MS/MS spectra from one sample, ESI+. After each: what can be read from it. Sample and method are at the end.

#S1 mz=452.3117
452.313|100% <C24H42N3O5+ (precursor)>,
450.293|11%,
408.321|3% <C23H42N3O3+ (loss of CO2)>,
407.309|7%,
406.307|32% <C23H40N3O3+ (loss of CH2O2)>,
156.077|35% <C6H10N3O2+>,
144.102|11% <C7H14NO2+>,
112.088|3% <C5H10N3+>,
110.072|37% <C5H8N3+>,
95.062|4%
ID: C24H42N3O5+; most likely C24H41N3O5 as [M+H]+. No structure assigned. It comes off at 4.8 min.
Ranked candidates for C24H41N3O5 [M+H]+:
  O=C(O)CCCCCCCCCCCCCCCCC(=O)NC(Cc1cnc[nH]1)C(=O)O (in silico) 12%
  O=C(CCCCCCCC1OC1CCCCCCCCO)NC(Cc1cnc[nH]1)C(=O)O (in silico) 4%
  not listed 84%

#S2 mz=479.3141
479.313|100% <C29H44NaO4+ (precursor)>,
389.844|3%,
149.097|12% <C10H13O+>,
109.103|4%
ID: The ion is C29H44NaO4+. This ion alone may not settle the call. It comes off at 6.7 min.

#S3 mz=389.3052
372.298|31%,
371.295|100% <C25H39O2+ (loss of H2O)>,
215.180|44% <C16H23+>,
175.148|31% <C13H19+>,
161.131|42%,
149.132|34% <C11H17+>,
147.117|59% <C11H15+>,
135.118|44% <C10H15+>,
133.102|33% <C10H13+>,
121.100|27% <C9H13+>
ID: The ion is C25H41O3+. It comes off at 7.3 min.
Ranked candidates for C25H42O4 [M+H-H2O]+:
  Methyl Deoxycholate, COC(=O)CCC(C)C1CCC2C3CCC4CC(O)CCC4(C)C3CC(O)C12C 23%
  COC1CCC2(C)C(CCC3C2CC(O)C2(C)C(C(C)CCC(=O)O)CCC32)C1 3%
  not listed 74%

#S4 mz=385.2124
385.214|6% <C22H29N2O4+ (precursor)>,
238.164|7%,
237.160|51% <C13H21N2O2+>,
221.137|15%,
220.133|100% <C13H18NO2+>,
150.063|4%,
149.060|46% <C9H9O2+>,
121.065|35% <C8H9O+>,
107.049|6% <C7H7O+>,
72.082|7%
ID: The ion is C22H29N2O4+. It comes off at 4.4 min.

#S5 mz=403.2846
371.257|28% <C24H35O3+ (loss of CH4O)>,
355.265|29% <C24H35O2+ (loss of CH4O2)>,
353.248|27% <C24H33O2+ (loss of CH6O2)>,
326.254|29%,
325.253|100% <C23H33O+ (loss of C2H6O3)>,
309.258|57% <C23H33+ (loss of C2H6O4)>,
213.165|25% <C16H21+>,
199.147|34%,
147.116|73% <C11H15+>,
145.101|57% <C11H13+>
ID: The ion is C25H39O4+. Likely class: Steroids and steroid derivatives. It comes off at 7.1 min.

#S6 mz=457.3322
439.319|34%,
411.324|29%,
233.154|33% <C15H21O2+>,
231.136|29%,
189.163|33% <C14H21+>,
187.148|36% <C14H19+>,
185.133|32% <C14H17+>,
175.148|34% <C13H19+>,
149.097|100% <C10H13O+>,
121.102|26% <C9H13+>
ID: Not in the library, but it fragments like Betulonic acid (C=C(C)C1CCC2(C(=O)O)CCC3(C)C(CCC4C5(C)CCC(=O)C(C)(C)C5CCC43C)C12) offset by +1.9793 = +O -CH2. Likely C29H44O4, observed as [M+H]+. The formula is firmer than the structure. It comes off at 6.7 min.

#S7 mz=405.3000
370.282|26%,
369.280|100% <C25H37O2+ (loss of 2 H2O)>,
337.251|35%,
199.148|28% <C15H19+>,
173.134|29%,
161.133|48% <C12H17+>,
159.117|71% <C12H15+>,
147.116|41% <C11H15+>,
135.117|26% <C10H15+>,
133.101|35% <C10H13+>
ID: The ion is C25H41O4+. It comes off at 6.2 min.

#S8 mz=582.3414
561.311|30%,
533.316|100% <C33H43NO5+•>,
516.306|26%,
515.302|74% <C30H43O7+ (loss of C4H5N)>,
497.293|66% <C33H39NO3+•>,
479.285|24%,
355.266|63%,
192.067|54% <C10H10NO3+>,
174.054|45% <C10H8NO2+>,
146.061|64% <C9H8NO+>
ID: C34H48NO7+; most likely C34H47NO7 as [M+H]+. No structure assigned. It comes off at 6.6 min.
Ranked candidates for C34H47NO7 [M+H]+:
  CC(CCC(=O)O)C1CCC2C3C(O)CC4CC(OC(=O)CC5C(=O)Nc6ccccc65)CCC4(C)C3CC(O)C12C (in silico) 22%
  not listed 78%

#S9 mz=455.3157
187.149|43% <C14H19+>,
185.132|66% <C14H17+>,
175.148|59% <C13H19+>,
173.133|41% <C13H17+>,
161.133|35% <C12H17+>,
159.117|100% <C12H15+>,
157.102|41% <C12H13+>,
145.102|40% <C11H13+>,
133.101|45% <C10H13+>,
119.086|34% <C9H11+>
ID: The ion is C29H43O4+. It comes off at 5.6 min.

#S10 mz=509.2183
507.309|1%,
430.265|9%,
429.260|28% <C24H38NaO5+ (loss of SO3)>,
413.259|4%,
412.254|32%,
411.250|100% <C24H36NaO4+ (loss of H2O4S)>,
371.258|2%,
184.073|6%
ID: C24H38NaO8S+; most likely C24H38O8S as [M+Na]+. No structure assigned. It comes off at 5.0 min.
Ranked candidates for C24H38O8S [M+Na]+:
  CC(CCC(=O)O)C1CCC2C3C(O)CC4CC(OS(=O)(=O)O)CCC4(C)C3CC(=O)C12C (in silico) 13%
  CC(CCC(=O)O)C1CCC2C3C(OS(=O)(=O)O)CC4CC(=O)CCC4(C)C3CC(O)C12C 13%
  CC(CCC(=O)O)C1CCC2C3C(=O)CC4CC(O)CCC4(C)C3CC(OS(=O)(=O)O)C12C (in silico) 3%
  not listed 71%

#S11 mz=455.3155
189.164|58% <C14H21+>,
187.148|69% <C14H19+>,
175.148|75% <C13H19+>,
173.133|60% <C13H17+>,
163.148|63% <C12H19+>,
161.132|61% <C12H17+>,
159.117|100% <C12H15+>,
147.117|82% <C11H15+>,
145.102|60% <C11H13+>,
133.102|70% <C10H13+>
ID: The ion is C29H43O4+. It comes off at 6.0 min.

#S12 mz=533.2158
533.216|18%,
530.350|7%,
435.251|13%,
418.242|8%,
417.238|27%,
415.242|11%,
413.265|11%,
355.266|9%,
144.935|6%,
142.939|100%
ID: Unknown. It comes off at 5.1 min.

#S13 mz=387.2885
371.256|32%,
353.247|40% <C24H33O2+ (loss of CH6O)>,
325.252|100% <C23H33O+ (loss of C2H6O2)>,
309.256|37%,
307.241|27% <C23H31+ (loss of C2H8O3)>,
213.163|33% <C16H21+>,
199.148|40% <C15H19+>,
147.117|95% <C11H15+>,
145.102|53% <C11H13+>,
133.101|27% <C10H13+>
ID: The ion is C25H39O3+. It comes off at 6.1 min.

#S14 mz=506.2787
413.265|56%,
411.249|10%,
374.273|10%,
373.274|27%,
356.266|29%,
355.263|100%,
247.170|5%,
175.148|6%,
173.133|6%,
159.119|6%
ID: No annotation. It comes off at 5.1 min.

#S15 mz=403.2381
403.238|83% <C26H31N2O2+ (precursor)>,
388.214|32% <C25H28N2O2+•>,
387.209|25% <C25H27N2O2+ (loss of CH4)>,
373.192|100% <C24H25N2O2+ (loss of C2H6)>,
345.161|23% <C22H21N2O2+ (loss of C4H10)>,
228.138|79% <C15H18NO+>,
213.114|37% <C14H15NO+•>,
202.124|45% <C13H16NO+>,
188.107|86% <C12H14NO+>,
174.091|39% <C11H12NO+>
ID: Ion C26H31N2O2+; neutral C26H30N2O2, RDBE 13; structure open. It comes off at 7.9 min.

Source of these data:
Organism or sample type: Mus musculus
Mass spectrometer: maXis
Preparation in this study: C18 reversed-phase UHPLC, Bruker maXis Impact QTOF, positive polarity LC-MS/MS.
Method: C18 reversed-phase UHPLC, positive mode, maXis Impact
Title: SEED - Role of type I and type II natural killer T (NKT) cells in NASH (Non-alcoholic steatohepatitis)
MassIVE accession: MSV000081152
